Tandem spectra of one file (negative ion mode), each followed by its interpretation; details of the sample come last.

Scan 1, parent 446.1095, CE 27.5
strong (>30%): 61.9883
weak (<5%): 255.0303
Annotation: Formula only (level 4): ion C21H20NO10-; adduct uncertain.

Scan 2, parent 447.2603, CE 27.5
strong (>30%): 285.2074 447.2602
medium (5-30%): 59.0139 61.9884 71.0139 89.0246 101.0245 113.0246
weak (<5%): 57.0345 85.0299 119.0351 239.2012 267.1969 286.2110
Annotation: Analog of periplogenin glucoside (CC12CCC(OC3OC(CO)C(O)C(O)C3O)CC1(O)CCC1C2CCC2(C)C(C3=CC(=O)OC3)CCC12O); mass difference -104.0262, -C7H4O. Likely C22H40O9, observed as [M-H]-. The link is tentative.
Peak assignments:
57.0345: C3H5O-
59.0139: C2H3O2-
71.0139: C3H3O2-
85.0299: C4H5O2-
89.0246: C3H5O3-
101.0245: C4H5O3-
113.0246: C5H5O3-
119.0351: C4H7O4-
267.1969: C16H27O3-
285.2074: C16H29O4-
447.2602: precursor

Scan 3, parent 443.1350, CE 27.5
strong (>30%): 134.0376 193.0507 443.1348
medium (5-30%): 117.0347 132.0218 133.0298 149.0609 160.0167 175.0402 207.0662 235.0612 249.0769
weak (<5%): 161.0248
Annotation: Level 3: C23H24O9 | [M-H]- | Diferuloyl glycerol or isomer | COc1cc(C=CC(=O)OCC(O)COC(=O)C=Cc2ccc(O)c(OC)c2)ccc1O. Compound class: Phenylpropanoids and polyketides > Cinnamic acids and derivatives.
Peak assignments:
117.0347: C8H5O-
134.0376: C8H6O2-•
149.0609: C9H9O2-
175.0402: C10H7O3-
193.0507: C10H9O4-
207.0662: C11H11O4-
249.0769: C13H13O5-
443.1348: precursor

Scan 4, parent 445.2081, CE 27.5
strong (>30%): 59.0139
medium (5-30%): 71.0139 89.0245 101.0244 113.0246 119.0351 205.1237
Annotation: Ion C21H33O10-, likely [M-H]- of C21H34O10; structure open. Class: Prenol lipids.
Possible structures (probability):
CC(C=CC1(O)C(C)(C)CC(OC2OC(CO)C(O)C(O)C2O)CC1(C)O)=CC(=O)O as [M-H]-, p=0.05
CC(=O)C=CC=C1C(C)(C)CC(OC2OC(CO)C(O)C(O)C2O)CC1(C)O as [M+HCOO]-, p=0.04
CC(=CCC(COC1OC(CO)C(O)C(O)C1O)C(C)C(=O)O)CC1CC(C)C(=O)O1 as [M-H]-, p=0.03
something else, p=0.88
Peak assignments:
59.0139: C2H3O2-
71.0139: C3H3O2-
89.0245: C3H5O3-
101.0244: C4H5O3-
113.0246: C5H5O3-
119.0351: C4H7O4-
205.1237: C13H17O2-

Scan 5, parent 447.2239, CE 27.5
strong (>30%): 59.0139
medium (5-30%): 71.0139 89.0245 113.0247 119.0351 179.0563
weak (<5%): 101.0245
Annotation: Ion formula C21H35O10-; adduct and structure open. Class: Prenol lipids.
Peak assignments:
59.0139: C2H3O2-
71.0139: C3H3O2-
89.0245: C3H5O3-
101.0245: C4H5O3-
113.0247: C5H5O3-
119.0351: C4H7O4-
179.0563: C6H11O6-

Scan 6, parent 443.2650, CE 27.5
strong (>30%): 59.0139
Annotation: Ion formula C23H39O8-; adduct and structure open.
Peak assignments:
59.0139: C2H3O2-

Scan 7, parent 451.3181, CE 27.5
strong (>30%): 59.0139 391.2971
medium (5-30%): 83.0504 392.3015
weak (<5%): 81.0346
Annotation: Precursor ion composition C25H43N2O5-; no structure assigned.
Peak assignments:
59.0139: C2H3O2-
81.0346: C5H5O-
83.0504: C5H7O-
391.2971: C23H39N2O3-

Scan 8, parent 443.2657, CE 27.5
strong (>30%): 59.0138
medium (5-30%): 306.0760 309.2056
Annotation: Ion formula C23H39O8-; adduct and structure open.
Peak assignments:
59.0138: C2H3O2-

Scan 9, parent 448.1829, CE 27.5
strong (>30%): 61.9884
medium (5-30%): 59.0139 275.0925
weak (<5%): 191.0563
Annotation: Formula only (level 4): ion C19H30NO11-; adduct uncertain.
Peak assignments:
59.0139: C2H3O2-
191.0563: C7H11O6-

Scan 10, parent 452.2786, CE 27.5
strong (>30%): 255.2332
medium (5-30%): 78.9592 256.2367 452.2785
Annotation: lysophosphatidylethanolamine; LPE 16:0; C21H44NO7P; [M-H]-.
Peak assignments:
78.9592: O3P-
255.2332: C16H31O2-
452.2785: precursor

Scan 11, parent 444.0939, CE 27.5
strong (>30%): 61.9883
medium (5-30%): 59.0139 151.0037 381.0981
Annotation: Unknown.

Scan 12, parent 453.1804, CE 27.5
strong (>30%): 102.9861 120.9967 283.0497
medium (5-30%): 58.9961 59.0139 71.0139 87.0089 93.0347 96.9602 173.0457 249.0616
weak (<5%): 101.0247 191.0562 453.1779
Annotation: Level 4: C19H34O10S | [M-H]-.
Peak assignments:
58.9961: C2H3S-
59.0139: C2H3O2-
71.0139: C3H3O2-
87.0089: C3H3O3-
93.0347: C6H5O-
96.9602: HO4S-
101.0247: C4H5O3-
102.9861: C3H3O2S-
120.9967: C3H5O3S-
173.0457: C7H9O5-
191.0562: C7H11O6-
249.0616: C9H13O8-
283.0497: C9H15O8S-
453.1779: precursor

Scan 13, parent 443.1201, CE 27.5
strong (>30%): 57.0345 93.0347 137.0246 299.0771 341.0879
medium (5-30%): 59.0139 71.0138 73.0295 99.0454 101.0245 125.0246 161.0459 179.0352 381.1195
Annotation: Ion C19H23O12-, likely [M-H]- of C19H24O12; structure open. Class: Saccharolipids.
Possible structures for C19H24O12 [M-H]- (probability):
CC(O)(CC(=O)O)CC(=O)OCC1OC(Oc2ccc(C(=O)O)cc2)C(O)C(O)C1O (in silico), p=0.13
something else, p=0.87
Peak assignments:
57.0345: C3H5O-
59.0139: C2H3O2-
71.0138: C3H3O2-
73.0295: C3H5O2-
93.0347: C6H5O-
99.0454: C5H7O2-
101.0245: C4H5O3-
125.0246: C6H5O3-
137.0246: C7H5O3-
161.0459: C6H9O5-
179.0352: C9H7O4-
299.0771: C13H15O8-
341.0879: C15H17O9-
381.1195: C18H21O9-

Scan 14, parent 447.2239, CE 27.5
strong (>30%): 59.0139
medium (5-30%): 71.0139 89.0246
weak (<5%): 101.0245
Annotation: Ion formula C21H35O10-; adduct and structure open. Class: Prenol lipids.
Peak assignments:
59.0139: C2H3O2-
71.0139: C3H3O2-
89.0246: C3H5O3-
101.0245: C4H5O3-

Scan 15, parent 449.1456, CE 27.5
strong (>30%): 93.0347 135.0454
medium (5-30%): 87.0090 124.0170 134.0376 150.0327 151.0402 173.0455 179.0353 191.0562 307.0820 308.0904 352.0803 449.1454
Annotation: Ion C22H25O10-, likely [M-H]- of C22H26O10; structure open. Class: Organooxygen compounds.
Peak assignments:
87.0090: C3H3O3-
93.0347: C6H5O-
134.0376: C8H6O2-•
135.0454: C8H7O2-
151.0402: C8H7O3-
173.0455: C7H9O5-
179.0353: C9H7O4-
191.0562: C7H11O6-
308.0904: C15H16O7-•
352.0803: C16H16O9-•
449.1454: precursor

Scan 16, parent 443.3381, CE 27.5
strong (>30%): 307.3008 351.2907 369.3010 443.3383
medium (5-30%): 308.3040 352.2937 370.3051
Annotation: Ion formula C25H47O6-; adduct and structure open.
Peak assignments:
307.3008: C21H39O-
351.2907: C22H39O3-
369.3010: C22H41O4-
443.3383: precursor

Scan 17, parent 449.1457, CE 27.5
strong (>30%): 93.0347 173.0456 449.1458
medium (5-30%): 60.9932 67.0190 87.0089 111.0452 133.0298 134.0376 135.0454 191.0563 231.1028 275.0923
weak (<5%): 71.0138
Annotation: Ion C22H25O10-, likely [M-H]- of C22H26O10; structure open. Class: Organooxygen compounds.
Peak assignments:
60.9932: CHO3-
67.0190: C4H3O-
71.0138: C3H3O2-
87.0089: C3H3O3-
93.0347: C6H5O-
111.0452: C6H7O2-
133.0298: C8H5O2-
134.0376: C8H6O2-•
135.0454: C8H7O2-
173.0456: C7H9O5-
191.0563: C7H11O6-
231.1028: C14H15O3-
275.0923: C15H15O5-
449.1458: precursor

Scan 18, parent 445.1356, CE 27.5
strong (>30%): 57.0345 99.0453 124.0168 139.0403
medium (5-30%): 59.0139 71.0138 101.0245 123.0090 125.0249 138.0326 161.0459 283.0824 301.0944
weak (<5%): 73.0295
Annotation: Ion C19H25O12-, likely [M-H]- of C19H26O12; structure open. Class: Saccharolipids.
Possible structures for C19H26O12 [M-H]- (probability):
COc1cc(OC2OC(COC(=O)CC(C)(O)CC(=O)O)C(O)C(O)C2O)ccc1O, p=0.20
COc1cc(O)ccc1OC1OC(COC(=O)CC(C)(O)CC(=O)O)C(O)C(O)C1O (in silico), p=0.03
something else, p=0.77
Peak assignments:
57.0345: C3H5O-
59.0139: C2H3O2-
71.0138: C3H3O2-
73.0295: C3H5O2-
99.0453: C5H7O2-
101.0245: C4H5O3-
124.0168: C6H4O3-•
125.0249: C6H5O3-
139.0403: C7H7O3-
161.0459: C6H9O5-
283.0824: C13H15O7-
301.0944: C13H17O8-

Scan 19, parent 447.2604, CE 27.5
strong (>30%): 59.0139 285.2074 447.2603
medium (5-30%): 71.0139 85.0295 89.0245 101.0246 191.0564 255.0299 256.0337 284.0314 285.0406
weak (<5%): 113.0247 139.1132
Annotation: Ion C22H39O9-, likely [M-H]- of C22H40O9; structure open.
Peak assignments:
59.0139: C2H3O2-
71.0139: C3H3O2-
85.0295: C4H5O2-
89.0245: C3H5O3-
101.0246: C4H5O3-
113.0247: C5H5O3-
139.1132: C9H15O-
191.0564: C7H11O6-
285.2074: C16H29O4-
447.2603: precursor

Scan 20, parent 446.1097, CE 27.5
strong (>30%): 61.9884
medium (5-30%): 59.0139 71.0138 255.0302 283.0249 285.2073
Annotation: Precursor ion composition C21H20NO10-; no structure assigned.
Peak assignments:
59.0139: C2H3O2-
71.0138: C3H3O2-

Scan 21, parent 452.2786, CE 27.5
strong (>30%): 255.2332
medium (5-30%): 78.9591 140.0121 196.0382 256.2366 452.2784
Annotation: Level 3: LPE 16:0 | C21H44NO7P | [M-H]-.
Peak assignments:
78.9591: O3P-
140.0121: C2H7NO4P-
196.0382: C5H11NO5P-
255.2332: C16H31O2-
452.2784: precursor

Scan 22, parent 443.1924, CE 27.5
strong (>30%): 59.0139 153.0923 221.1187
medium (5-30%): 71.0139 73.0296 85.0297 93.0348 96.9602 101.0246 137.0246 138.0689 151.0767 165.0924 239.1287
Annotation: Ion C21H31O10-, likely [M-H]- of C21H32O10; structure open.
Peak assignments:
59.0139: C2H3O2-
71.0139: C3H3O2-
73.0296: C3H5O2-
85.0297: C4H5O2-
93.0348: C6H5O-
101.0246: C4H5O3-
137.0246: C7H5O3-
138.0689: C8H10O2-•
151.0767: C9H11O2-
153.0923: C9H13O2-
165.0924: C10H13O2-
221.1187: C13H17O3-
239.1287: C13H19O4-

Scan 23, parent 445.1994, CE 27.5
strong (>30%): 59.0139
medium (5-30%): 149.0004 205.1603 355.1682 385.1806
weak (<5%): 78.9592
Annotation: Unknown.

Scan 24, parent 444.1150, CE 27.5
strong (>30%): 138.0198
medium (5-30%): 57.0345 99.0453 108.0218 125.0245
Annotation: C18H22NO12- fits the precursor and fragments; [M-H]- of C18H23NO12. Structure not assigned.
Peak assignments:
57.0345: C3H5O-
99.0453: C5H7O2-
125.0245: C6H5O3-
138.0198: C6H4NO3-

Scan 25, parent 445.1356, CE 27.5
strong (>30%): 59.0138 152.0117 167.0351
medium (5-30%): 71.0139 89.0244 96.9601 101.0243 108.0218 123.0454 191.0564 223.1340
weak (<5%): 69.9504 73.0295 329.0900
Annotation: Ion C19H25O12-, likely [M-H]- of C19H26O12; structure open. Class: Tannins.
Peak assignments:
59.0138: C2H3O2-
71.0139: C3H3O2-
73.0295: C3H5O2-
89.0244: C3H5O3-
101.0243: C4H5O3-
108.0218: C6H4O2-•
123.0454: C7H7O2-
152.0117: C7H4O4-•
167.0351: C8H7O4-
191.0564: C7H11O6-
223.1340: C13H19O3-

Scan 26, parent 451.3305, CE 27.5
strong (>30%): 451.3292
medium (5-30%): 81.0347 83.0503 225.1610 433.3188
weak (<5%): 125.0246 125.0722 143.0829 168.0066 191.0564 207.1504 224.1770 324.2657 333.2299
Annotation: Ion formula C24H43N4O4-; adduct and structure open. Class: Lactams.
Peak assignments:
81.0347: C5H5O-
83.0503: C5H7O-
125.0246: C6H5O3-
125.0722: C6H9N2O-
143.0829: C6H11N2O2-
207.1504: C12H19N2O-
224.1770: C12H22N3O-
225.1610: C12H21N2O2-
324.2657: C18H34N3O2-
333.2299: C18H29N4O2-
433.3188: C24H41N4O3-
451.3292: precursor

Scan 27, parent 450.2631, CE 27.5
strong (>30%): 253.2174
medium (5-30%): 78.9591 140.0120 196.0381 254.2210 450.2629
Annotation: Fragments are those of a lysophosphatidylethanolamine. Mass fits LPE 16:1, C21H42NO7P, as [M-H]-.
Peak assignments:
78.9591: O3P-
140.0120: C2H7NO4P-
196.0381: C5H11NO5P-
253.2174: C16H29O2-
450.2629: precursor

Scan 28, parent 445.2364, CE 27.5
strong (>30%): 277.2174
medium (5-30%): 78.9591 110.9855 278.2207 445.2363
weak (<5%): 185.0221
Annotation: Ion C22H38O7P-, likely [M-H]- of C22H39O7P; structure open. Class: Glycerophospholipids.
Possible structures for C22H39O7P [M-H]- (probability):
CCC=CCC=CCC=CCCCCCCCC(=O)OCC(O)COP(=O)(O)OC (in silico), p=0.13
CCC=CCC=CCC=CCCCCCCCC(=O)OC(CO)COP(=O)(O)OC (in silico), p=0.04
something else, p=0.83
Peak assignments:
78.9591: O3P-
110.9855: CH4O4P-
185.0221: C4H10O6P-
277.2174: C18H29O2-
445.2363: precursor

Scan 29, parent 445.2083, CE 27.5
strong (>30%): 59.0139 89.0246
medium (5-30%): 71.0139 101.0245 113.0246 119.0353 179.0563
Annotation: Ion C21H33O10-, likely [M-H]- of C21H34O10; structure open. Class: Prenol lipids.
Possible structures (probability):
CC(C=CC1(O)C(C)(C)CC(OC2OC(CO)C(O)C(O)C2O)CC1(C)O)=CC(=O)O as [M-H]-, p=0.05
CC(=O)C=CC=C1C(C)(C)CC(OC2OC(CO)C(O)C(O)C2O)CC1(C)O as [M+HCOO]-, p=0.04
CC(=CCC(COC1OC(CO)C(O)C(O)C1O)C(C)C(=O)O)CC1CC(C)C(=O)O1 as [M-H]-, p=0.03
something else, p=0.88
Peak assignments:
59.0139: C2H3O2-
71.0139: C3H3O2-
89.0246: C3H5O3-
101.0245: C4H5O3-
113.0246: C5H5O3-
119.0353: C4H7O4-
179.0563: C6H11O6-

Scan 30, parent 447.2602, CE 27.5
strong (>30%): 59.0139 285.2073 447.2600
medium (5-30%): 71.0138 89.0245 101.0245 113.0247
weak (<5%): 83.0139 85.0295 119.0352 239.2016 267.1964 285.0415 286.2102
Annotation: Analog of periplogenin glucoside (CC12CCC(OC3OC(CO)C(O)C(O)C3O)CC1(O)CCC1C2CCC2(C)C(C3=CC(=O)OC3)CCC12O); mass difference -104.0262, -C7H4O. Formula C22H40O9, [M-H]-. The link is tentative.
Peak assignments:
59.0139: C2H3O2-
71.0138: C3H3O2-
83.0139: C4H3O2-
85.0295: C4H5O2-
89.0245: C3H5O3-
101.0245: C4H5O3-
113.0247: C5H5O3-
119.0352: C4H7O4-
267.1964: C16H27O3-
285.2073: C16H29O4-
447.2600: precursor

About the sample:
Organism listed for the study: Juncus setchuensis
Mass spectrometer: Q Exactive
Dataset: Reference metabolome of Juncus setchuensis, several tissues, redundant spectra removed
